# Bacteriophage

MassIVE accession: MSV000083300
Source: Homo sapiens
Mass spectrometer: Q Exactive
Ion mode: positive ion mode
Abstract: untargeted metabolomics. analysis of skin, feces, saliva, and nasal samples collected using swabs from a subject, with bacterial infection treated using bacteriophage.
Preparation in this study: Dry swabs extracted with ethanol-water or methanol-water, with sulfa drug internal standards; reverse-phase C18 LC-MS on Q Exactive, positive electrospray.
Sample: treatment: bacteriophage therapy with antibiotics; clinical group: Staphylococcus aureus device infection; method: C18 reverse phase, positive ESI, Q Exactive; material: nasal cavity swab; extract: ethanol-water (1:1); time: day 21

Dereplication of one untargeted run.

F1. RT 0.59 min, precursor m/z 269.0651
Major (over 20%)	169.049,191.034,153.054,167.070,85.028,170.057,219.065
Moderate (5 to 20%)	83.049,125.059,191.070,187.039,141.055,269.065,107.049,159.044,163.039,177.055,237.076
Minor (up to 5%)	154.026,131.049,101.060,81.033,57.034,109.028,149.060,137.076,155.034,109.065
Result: Best ion formula, uncertain: C12H13O7+. This ion alone may not settle the call.
Peak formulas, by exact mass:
  269.065 precursor
  191.070 C11H11O3+ (loss of CH2O4)
  191.034 C10H7O4+ (loss of C2H6O3)
  187.039 C11H7O3+ (loss of CH6O4)
  177.055 C10H9O3+ (loss of C2H4O4)
  170.057 C8H10O4+•
  169.049 C8H9O4+
  167.070 C9H11O3+
  163.039 C9H7O3+
  159.044 C10H7O2+
  153.054 C8H9O3+
  141.055 C7H9O3+
  131.049 C9H7O+
  125.059 C7H9O2+
  107.049 C7H7O+
  101.060 C5H9O2+
  85.028 C4H5O2+
  83.049 C5H7O+
  81.033 C5H5O+

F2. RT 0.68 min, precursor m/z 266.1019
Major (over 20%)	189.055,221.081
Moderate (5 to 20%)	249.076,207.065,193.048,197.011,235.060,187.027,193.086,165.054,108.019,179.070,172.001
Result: Best ion formula, uncertain: C13H16NO5+.
Peak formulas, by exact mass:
  249.076 C13H13O5+ (loss of NH3)
  235.060 C12H11O5+ (loss of CH5N)
  221.081 C12H13O4+ (loss of CH3NO)
  207.065 C11H11O4+ (loss of C2H5NO)
  193.086 C11H13O3+ (loss of C2H3NO2)
  189.055 C11H9O3+ (loss of C2H7NO2)
  179.070 C10H11O3+ (loss of C3H5NO2)
  165.054 C9H9O3+

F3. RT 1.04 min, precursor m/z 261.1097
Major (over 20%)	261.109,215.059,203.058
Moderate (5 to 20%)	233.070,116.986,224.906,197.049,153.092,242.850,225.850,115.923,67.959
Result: No confident match or formula.

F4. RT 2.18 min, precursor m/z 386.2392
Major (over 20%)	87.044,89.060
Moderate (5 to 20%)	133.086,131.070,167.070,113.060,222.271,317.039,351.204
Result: Likely formula C16H32O9 ([M+NH4]+, ion C16H36NO9+).
Chance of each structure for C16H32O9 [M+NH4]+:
  CC(=O)OCCOCCOCCOCCOCCOCCOCCO (in silico): 0.07
  COC(=O)CCOCCOCCOCCOCCOCCOCCO: 0.03
  none of these: 0.90
Peak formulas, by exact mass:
  167.070 C9H11O3+
  133.086 C6H13O3+
  131.070 C6H11O3+
  113.060 C6H9O2+
  89.060 C4H9O2+
  87.044 C4H7O2+

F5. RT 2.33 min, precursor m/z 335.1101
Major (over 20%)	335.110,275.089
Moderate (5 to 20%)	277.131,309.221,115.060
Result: Composition C15H20NaO7+; not identified further.
Peak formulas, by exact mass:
  335.110 precursor
  275.089 C13H16NaO5+ (loss of C2H4O2)

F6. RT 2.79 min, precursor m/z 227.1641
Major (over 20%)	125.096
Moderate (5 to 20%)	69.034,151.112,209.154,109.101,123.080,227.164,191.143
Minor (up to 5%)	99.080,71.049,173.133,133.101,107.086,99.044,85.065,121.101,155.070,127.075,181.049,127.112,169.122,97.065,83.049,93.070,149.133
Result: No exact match. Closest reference: 10-Hydroxydecanoic acid, O=C(O)CCCCCCCCCO ([M+H-H2O]+ 171.1380), shifted by +56.0262 (+C3H4O). 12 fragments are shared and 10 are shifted. That gives C13H23O3+. The formula is firmer than the structure.
Peak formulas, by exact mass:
  227.164 precursor
  209.154 C13H21O2+ (loss of H2O)
  191.143 C13H19O+ (loss of 2 H2O)
  169.122 C10H17O2+ (loss of C3H6O)
  151.112 C10H15O+ (loss of C3H8O2)
  127.112 C8H15O+
  127.075 C7H11O2+
  125.096 C8H13O+
  123.080 C8H11O+
  109.101 C8H13+
  107.086 C8H11+
  99.080 C6H11O+
  97.065 C6H9O+
  93.070 C7H9+
  85.065 C5H9O+
  83.049 C5H7O+
  71.049 C4H7O+
  69.034 C4H5O+

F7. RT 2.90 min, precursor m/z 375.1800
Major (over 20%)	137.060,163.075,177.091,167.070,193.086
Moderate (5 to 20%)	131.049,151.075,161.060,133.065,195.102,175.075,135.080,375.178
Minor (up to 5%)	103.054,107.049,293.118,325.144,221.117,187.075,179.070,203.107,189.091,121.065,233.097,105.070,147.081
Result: Composition C21H27O6+; not identified further.
Chance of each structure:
  COc1cc(CC(CO)C(CO)Cc2cc(OC)c(O)c(OC)c2)ccc1O as [M+H-H2O]+: 0.18
  COc1cc(CC2COCC2Cc2cc(OC)c(O)c(OC)c2)ccc1O as [M+H]+ (in silico): 0.04
  none of these: 0.78
Peak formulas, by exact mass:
  375.178 precursor
  195.102 C11H15O3+
  193.086 C11H13O3+
  177.091 C11H13O2+
  175.075 C11H11O2+
  167.070 C9H11O3+
  163.075 C10H11O2+
  161.060 C10H9O2+
  151.075 C9H11O2+
  137.060 C8H9O2+
  135.080 C9H11O+
  133.065 C9H9O+
  131.049 C9H7O+
  107.049 C7H7O+
  103.054 C8H7+

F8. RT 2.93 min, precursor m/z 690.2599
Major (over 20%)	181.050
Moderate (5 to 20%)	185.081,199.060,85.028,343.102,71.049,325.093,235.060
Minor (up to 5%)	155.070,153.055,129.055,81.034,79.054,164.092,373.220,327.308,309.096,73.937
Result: Likely formula C30H40O17 ([M+NH4]+, ion C30H44NO17+). Class: Tannins.
Chance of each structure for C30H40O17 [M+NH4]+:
  COc1cc(OC)c(OC2OC(COC(=O)c3cc(OC)c(OC4OC(C)C(O)C(O)C4O)c(OC)c3)C(O)C(O)C2O)c(OC)c1 (in silico): 0.07
  COc1cc(OC2OC(COC(=O)c3cc(OC)c(OC4OC(C)C(O)C(O)C4O)c(OC)c3)C(O)C(O)C2O)cc(OC)c1OC (in silico): 0.06
  none of these: 0.87
Peak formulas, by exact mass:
  343.102 C15H19O9+
  325.093 C15H17O8+
  235.060 C12H11O5+
  199.060 C9H11O5+
  185.081 C9H13O4+
  181.050 C9H9O4+
  155.070 C8H11O3+
  153.055 C8H9O3+
  129.055 C6H9O3+
  85.028 C4H5O2+
  71.049 C4H7O+

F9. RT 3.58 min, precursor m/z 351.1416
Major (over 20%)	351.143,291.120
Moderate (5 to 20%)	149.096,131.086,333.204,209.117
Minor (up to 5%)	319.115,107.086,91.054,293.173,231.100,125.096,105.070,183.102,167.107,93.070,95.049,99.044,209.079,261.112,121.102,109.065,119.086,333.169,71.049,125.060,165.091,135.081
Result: Likely formula C16H24O7 ([M+Na]+, ion C16H24NaO7+).
Peak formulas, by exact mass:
  351.143 precursor
  319.115 C15H20NaO6+ (loss of CH4O)
  291.120 C14H20NaO5+ (loss of C2H4O2)
  209.117 C12H17O3+
  209.079 C9H14NaO4+
  183.102 C10H15O3+
  167.107 C10H15O2+
  149.096 C10H13O+
  131.086 C10H11+
  125.096 C8H13O+
  107.086 C8H11+
  105.070 C8H9+
  99.044 C5H7O2+
  95.049 C6H7O+
  93.070 C7H9+
  91.054 C7H7+

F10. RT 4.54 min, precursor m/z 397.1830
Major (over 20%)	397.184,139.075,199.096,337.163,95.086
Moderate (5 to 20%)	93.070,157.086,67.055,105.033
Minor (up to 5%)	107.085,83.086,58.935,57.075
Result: Likely formula C18H30O8 ([M+Na]+, ion C18H30NaO8+).
Peak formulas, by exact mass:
  397.184 precursor
  337.163 C16H26NaO6+ (loss of C2H4O2)
  199.096 C10H15O4+
  157.086 C8H13O3+
  139.075 C8H11O2+
  107.085 C8H11+
  105.033 C7H5O+
  95.086 C7H11+
  93.070 C7H9+
  83.086 C6H11+
  67.055 C5H7+

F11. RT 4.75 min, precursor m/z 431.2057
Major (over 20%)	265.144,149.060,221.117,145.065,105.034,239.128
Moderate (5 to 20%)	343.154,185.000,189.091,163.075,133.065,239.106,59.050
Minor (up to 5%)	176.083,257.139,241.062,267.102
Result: Composition C24H31O7+; not identified further. This ion alone may not settle the call.
Peak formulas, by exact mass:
  343.154 C20H23O5+ (loss of C4H8O2)
  265.144 C15H21O4+
  257.139 C13H21O5+
  239.128 C13H19O4+
  239.106 C16H15O2+
  221.117 C13H17O3+
  189.091 C12H13O2+
  163.075 C10H11O2+
  149.060 C9H9O2+
  145.065 C10H9O+
  133.065 C9H9O+
  105.034 C7H5O+
  59.050 C3H7O+

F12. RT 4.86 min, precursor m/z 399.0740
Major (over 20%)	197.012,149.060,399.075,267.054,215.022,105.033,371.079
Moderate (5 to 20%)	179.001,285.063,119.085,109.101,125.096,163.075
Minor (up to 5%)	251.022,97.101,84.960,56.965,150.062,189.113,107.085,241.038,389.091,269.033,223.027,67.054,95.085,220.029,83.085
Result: Precursor ion composition C17H19O9S+; no structure assigned.
Peak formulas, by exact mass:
  399.075 precursor
  371.079 C16H19O8S+ (loss of CO)
  267.054 C9H15O7S+
  251.022 C8H11O7S+
  215.022 C5H11O7S+
  197.012 C5H9O6S+
  179.001 C5H7O5S+
  163.075 C10H11O2+
  149.060 C9H9O2+
  125.096 C8H13O+
  119.085 C9H11+
  109.101 C8H13+
  105.033 C7H5O+
  97.101 C7H13+

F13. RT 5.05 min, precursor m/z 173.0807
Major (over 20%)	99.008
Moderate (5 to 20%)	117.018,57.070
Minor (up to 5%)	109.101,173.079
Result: Composition C8H13O4+; not identified further.
Peak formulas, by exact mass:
  173.079 precursor
  117.018 C4H5O4+ (loss of C4H8)
  99.008 C4H3O3+ (loss of C4H10O)
  57.070 C4H9+

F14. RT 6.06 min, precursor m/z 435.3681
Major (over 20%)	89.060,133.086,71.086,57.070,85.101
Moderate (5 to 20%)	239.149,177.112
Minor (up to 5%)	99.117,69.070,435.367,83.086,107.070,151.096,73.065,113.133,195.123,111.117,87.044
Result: Composition C24H51O6+; not identified further. Class: Organooxygen compounds.
Peak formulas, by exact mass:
  435.367 precursor
  239.149 C10H23O6+
  99.117 C7H15+
  85.101 C6H13+
  71.086 C5H11+
  69.070 C5H9+
  57.070 C4H9+

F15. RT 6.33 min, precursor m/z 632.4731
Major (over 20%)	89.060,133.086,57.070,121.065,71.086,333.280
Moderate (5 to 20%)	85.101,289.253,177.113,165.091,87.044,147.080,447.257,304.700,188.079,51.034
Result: Likely formula C34H62O9 ([M+NH4]+, ion C34H66NO9+).
Peak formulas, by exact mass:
  289.253 C20H33O+
  165.091 C10H13O2+
  147.080 C10H11O+
  121.065 C8H9O+
  87.044 C4H7O2+
  85.101 C6H13+
  71.086 C5H11+
  57.070 C4H9+

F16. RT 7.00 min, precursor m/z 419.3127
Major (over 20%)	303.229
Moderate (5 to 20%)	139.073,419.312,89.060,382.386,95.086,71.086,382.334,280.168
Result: Likely formula C24H44O4 ([M+Na]+, ion C24H44NaO4+). Class: Fatty Acyls.
Chance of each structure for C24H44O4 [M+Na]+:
  8-hexanoyloxyoctadec-9-enoic acid, CCCCCCCCC=CC(CCCCCCC(=O)O)OC(=O)CCCCC: 0.48
  12-hexanoyloxyoctadec-9-enoic acid, CCCCCCC(CC=CCCCCCCCC(=O)O)OC(=O)CCCCC: 0.05
  CCCCCCCC(CC1OC(=O)C1CCCCCC)OC(=O)CCC(C)C: 0.05
  none of these: 0.42
Peak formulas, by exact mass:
  419.312 precursor
  303.229 C18H32NaO2+
  139.073 C6H12NaO2+
  95.086 C7H11+
  71.086 C5H11+

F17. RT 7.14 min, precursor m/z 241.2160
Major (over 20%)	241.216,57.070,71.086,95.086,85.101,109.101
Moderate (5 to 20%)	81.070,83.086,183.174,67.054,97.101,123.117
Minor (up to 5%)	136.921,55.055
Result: Composition C15H29O2+; not identified further. Class: Fatty Acyls.
Chance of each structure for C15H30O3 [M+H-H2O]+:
  2-hydroxypropyl dodecanoate, CCCCCCCCCCCC(=O)OCC(C)O: 0.30
  none of these: 0.70
Peak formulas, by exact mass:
  241.216 precursor
  183.174 C12H23O+ (loss of C3H6O)
  123.117 C9H15+
  109.101 C8H13+
  97.101 C7H13+
  95.086 C7H11+
  85.101 C6H13+
  83.086 C6H11+
  81.070 C6H9+
  71.086 C5H11+
  67.054 C5H7+
  57.070 C4H9+
  55.055 C4H7+
